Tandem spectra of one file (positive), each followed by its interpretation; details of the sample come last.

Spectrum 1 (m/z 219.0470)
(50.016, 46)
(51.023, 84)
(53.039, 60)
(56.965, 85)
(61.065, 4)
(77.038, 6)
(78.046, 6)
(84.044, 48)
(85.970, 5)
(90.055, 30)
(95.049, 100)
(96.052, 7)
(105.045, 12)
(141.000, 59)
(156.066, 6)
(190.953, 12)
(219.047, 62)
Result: Best structure, with high confidence: Diphenylsulfone, O=S(=O)(c1ccccc1)c1ccccc1 (C12H10O2S, [M+H]+). Elutes at 94 s.
Chance of each structure for C12H10O2S [M+H]+: Diphenylsulfone, O=S(=O)(c1ccccc1)c1ccccc1: 93% | something else: 7%
Assigned peaks: 50.016 C4H2+• | 51.023 C4H3+ | 53.039 C4H5+ | 77.038 C6H5+ phenyl | 95.049 C6H7O+ | 141.000 C6H5O2S+ (piece *S(=O)(=O)c1ccccc1) | 219.047 C12H11O2S+ (precursor)

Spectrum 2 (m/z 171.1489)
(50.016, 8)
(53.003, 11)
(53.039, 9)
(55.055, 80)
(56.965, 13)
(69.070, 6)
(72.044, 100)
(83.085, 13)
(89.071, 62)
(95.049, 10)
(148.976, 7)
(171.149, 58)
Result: C9H19N2O+; most likely C9H18N2O as [M+H]+. No structure assigned. Elutes at 113 s.
Chance of each structure for C9H18N2O [M+H]+: 3-Cyclohexyl-1,1-dimethylurea, CN(C)C(=O)NC1CCCCC1: 40% | something else: 60%
Assigned peaks: 53.003 C3HO+ | 53.039 C4H5+ | 55.055 C4H7+ | 69.070 C5H9+ | 72.044 C3H6NO+ (C6H13N lost) | 83.085 C6H11+ (C3H8N2O lost) | 89.071 C3H9N2O+ (C6H10 lost) | 171.149 C9H19N2O+ (precursor)

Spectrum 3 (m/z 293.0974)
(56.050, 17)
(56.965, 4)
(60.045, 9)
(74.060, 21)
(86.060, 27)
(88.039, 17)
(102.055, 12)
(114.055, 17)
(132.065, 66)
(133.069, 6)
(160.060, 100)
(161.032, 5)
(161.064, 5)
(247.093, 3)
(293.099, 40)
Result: [M+H]+ of EDTA (C10H16N2O8); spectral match. C(C(=O)O)N(CCN(CC(=O)O)CC(=O)O)CC(=O)O. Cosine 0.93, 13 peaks. Elutes at 115 s.
Assigned peaks: 56.050 C3H6N+ | 60.045 C2H6NO+ | 74.060 C3H8NO+ | 86.060 C4H8NO+ | 88.039 C3H6NO2+ | 102.055 C4H8NO2+ | 114.055 C5H8NO2+ | 132.065 C5H10NO3+ | 160.060 C6H10NO4+ (piece *CCN(CC(=O)O)CC(=O)O) | 247.093 C9H15N2O6+ (CH2O2 lost) | 293.099 C10H17N2O8+ (precursor)

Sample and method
Source: Homo sapiens
MS platform: Q Exactive
Clinical group: first episode psychosis
Material: plasma
Project: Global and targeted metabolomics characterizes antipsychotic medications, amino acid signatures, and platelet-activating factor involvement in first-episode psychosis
